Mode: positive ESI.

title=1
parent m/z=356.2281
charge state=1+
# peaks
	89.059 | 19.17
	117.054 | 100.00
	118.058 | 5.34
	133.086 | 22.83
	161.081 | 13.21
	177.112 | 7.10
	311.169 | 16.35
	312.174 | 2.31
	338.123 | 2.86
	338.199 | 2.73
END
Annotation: Ion C15H34NO8+, likely [M+NH4]+ of C15H30O8; structure open. Retention 202 s.
Peaks:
- 311.169 = C13H27O8+ (C2H7N lost)
- 177.112 = C8H17O4+ (C7H17NO4 lost)
- 161.081 = C7H13O4+ (C8H21NO4 lost)
- 133.086 = C6H13O3+
- 117.054 = C5H9O3+
- 89.059 = C4H9O2+
Structure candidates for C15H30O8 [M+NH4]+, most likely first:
- CCOCCOCCOCCOCCOCCOCC(=O)OC (30%)
- CCOC(=O)CCOCCOCCOCCOCCOCCO (4%)
- something else (66%)

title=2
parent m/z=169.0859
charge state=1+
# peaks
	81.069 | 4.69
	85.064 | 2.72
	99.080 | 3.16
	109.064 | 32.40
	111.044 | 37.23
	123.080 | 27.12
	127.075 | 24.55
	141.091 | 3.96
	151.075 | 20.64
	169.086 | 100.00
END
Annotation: Ion C9H13O3+, likely [M+H]+ of C9H12O3; structure open. Retention 205 s.
Peaks:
- 169.086 = C9H13O3+ precursor
- 151.075 = C9H11O2+ (H2O lost)
- 141.091 = C8H13O2+ (CO lost)
- 127.075 = C7H11O2+ (C2H2O lost)
- 123.080 = C8H11O+ (CH2O2 lost)
- 111.044 = C6H7O2+ (C3H6O lost)
- 109.064 = C7H9O+ (C2H4O2 lost)
- 99.080 = C6H11O+ (C3H2O2 lost)
- 85.064 = C5H9O+ (C4H4O2 lost)
- 81.069 = C6H9+ (C3H4O3 lost)
Structure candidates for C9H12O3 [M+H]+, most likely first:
- 3-methyl-2-(3-oxobutyl)-2H-furan-5-one, CC(=O)CCC1OC(=O)C=C1C (13%)
- 3,5-dimethyl-5-(2-oxopropyl)furan-2-one, CC(=O)CC1(C)C=C(C)C(=O)O1 (4%)
- 8-oxaspiro[4.5]decane-7,9-dione, O=C1CC2(CCCC2)CC(=O)O1 (3%)
- something else (80%)

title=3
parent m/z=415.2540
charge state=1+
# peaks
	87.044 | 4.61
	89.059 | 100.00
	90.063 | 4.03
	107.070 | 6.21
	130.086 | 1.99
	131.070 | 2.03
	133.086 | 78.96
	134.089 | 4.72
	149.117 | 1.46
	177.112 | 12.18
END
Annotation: Level 3: C18H38O10 | [M+H]+ | Nonaethylene glycol or isomer | OCCOCCOCCOCCOCCOCCOCCOCCOCCO. Belongs to Organic oxygen compounds > Organooxygen compounds. Retention 207 s.
Peaks:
- 177.112 = C8H17O4+
- 133.086 = C6H13O3+
- 131.070 = C6H11O3+
- 107.070 = C4H11O3+
- 89.059 = C4H9O2+
- 87.044 = C4H7O2+

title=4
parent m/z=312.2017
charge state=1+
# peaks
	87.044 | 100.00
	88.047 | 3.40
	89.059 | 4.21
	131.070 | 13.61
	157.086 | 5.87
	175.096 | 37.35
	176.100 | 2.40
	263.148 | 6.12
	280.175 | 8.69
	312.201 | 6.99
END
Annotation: Ion C13H30NO7+, likely [M+NH4]+ of C13H26O7; structure open. Likely class: Organooxygen compounds. Retention 216 s.
Peaks:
- 312.201 = C13H30NO7+ precursor
- 280.175 = C12H26NO6+ (CH4O lost)
- 263.148 = C12H23O6+ (CH7NO lost)
- 157.086 = C8H13O3+ (C5H17NO4 lost)
- 131.070 = C6H11O3+ (C7H19NO4 lost)
- 89.059 = C4H9O2+
- 87.044 = C4H7O2+
Structure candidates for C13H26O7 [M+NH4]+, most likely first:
- COCCOCCOCCOCCOCCOC(C)=O (18%)
- 2-methoxy-1,4,7,10,13,16-hexaoxacyclooctadecane, COC1COCCOCCOCCOCCOCCO1 (7%)
- COCCOCCOCCOCCOCCOCC=O (3%)
- something else (72%)

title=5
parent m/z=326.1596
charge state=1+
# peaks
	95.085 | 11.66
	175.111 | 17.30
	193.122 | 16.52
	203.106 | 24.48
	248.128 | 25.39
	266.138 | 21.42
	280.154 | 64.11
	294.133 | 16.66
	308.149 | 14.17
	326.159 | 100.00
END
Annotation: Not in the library, but it fragments like 3-Pyrrolidineacetic acid, 2-carboxy-4-[(1Z,3E,5R)-5-carboxy-1-methyl-1,3-hexadien-1-yl]-, (2S,3S,4S)- (CC(=CC=CC(C)C(=O)O)C1CNC(C(=O)O)C1CC(=O)O) offset by +14.0157 = +CH2. Ion C16H24NO6+, neutral C16H23NO6. The formula is firmer than the structure. Retention 228 s.
Peaks:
- 326.159 = C16H24NO6+ precursor
- 308.149 = C16H22NO5+ (H2O lost)
- 294.133 = C15H20NO5+ (CH4O lost)
- 280.154 = C15H22NO4+ (CH2O2 lost)
- 266.138 = C14H20NO4+ (C2H4O2 lost)
- 248.128 = C14H18NO3+ (C2H6O3 lost)
- 203.106 = C13H15O2+ (C3H9NO4 lost)
- 193.122 = C12H17O2+ (C4H7NO4 lost)
- 175.111 = C12H15O+ (C4H9NO5 lost)
- 95.085 = C7H11+

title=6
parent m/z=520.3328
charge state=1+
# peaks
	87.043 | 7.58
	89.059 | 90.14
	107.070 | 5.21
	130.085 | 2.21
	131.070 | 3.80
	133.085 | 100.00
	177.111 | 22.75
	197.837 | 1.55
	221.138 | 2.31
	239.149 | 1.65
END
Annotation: [M+NH4]+, C22H46O12, OCCOCCOCCOCCOCCOCCOCCOCCOCCOCCOCCO, undecaethylene glycol [level 2]. Belongs to Organic oxygen compounds > Organooxygen compounds. Retention 230 s.
Peaks:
- 221.138 = C10H21O5+ from *CCOCCOCCOCCOCCO
- 177.111 = C8H17O4+ from *CCOCCOCCOCCO
- 133.085 = C6H13O3+ from *CCOCCOCCO
- 131.070 = C6H11O3+
- 89.059 = C4H9O2+ from *CCOCCO
- 87.043 = C4H7O2+

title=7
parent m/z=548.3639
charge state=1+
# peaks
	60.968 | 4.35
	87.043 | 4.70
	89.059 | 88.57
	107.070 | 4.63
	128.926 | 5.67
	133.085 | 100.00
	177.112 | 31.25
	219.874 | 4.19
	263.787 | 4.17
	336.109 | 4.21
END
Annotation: Ion C24H54NO12+, likely [M+NH4]+ of C24H50O12; structure open. Likely class: Organooxygen compounds. Retention 230 s.
Peaks:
- 177.112 = C8H17O4+
- 133.085 = C6H13O3+
- 107.070 = C4H11O3+
- 89.059 = C4H9O2+
- 87.043 = C4H7O2+
Structure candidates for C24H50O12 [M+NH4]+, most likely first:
- CCOCCOCCOCCOCCOCCOCCOCCOCCOCCOCCOCCO (in silico) (13%)
- something else (87%)

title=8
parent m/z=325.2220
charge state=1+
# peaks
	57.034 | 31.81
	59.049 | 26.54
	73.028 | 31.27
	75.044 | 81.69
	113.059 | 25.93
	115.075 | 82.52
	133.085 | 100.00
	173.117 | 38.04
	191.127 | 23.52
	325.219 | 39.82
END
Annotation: Ion C15H33O7+, likely [M+H]+ of C15H32O7; structure open. Retention 239 s.
Peaks:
- 325.219 = C15H33O7+ precursor
- 191.127 = C9H19O4+ (C6H14O3 lost)
- 173.117 = C9H17O3+ (C6H16O4 lost)
- 133.085 = C6H13O3+ (C9H20O4 lost)
- 115.075 = C6H11O2+
- 113.059 = C6H9O2+
- 75.044 = C3H7O2+
- 73.028 = C3H5O2+
- 59.049 = C3H7O+
- 57.034 = C3H5O+

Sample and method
Source given for the study: environmental samples
Mass spectrometer: LTQ Orbitrap Elite
Material: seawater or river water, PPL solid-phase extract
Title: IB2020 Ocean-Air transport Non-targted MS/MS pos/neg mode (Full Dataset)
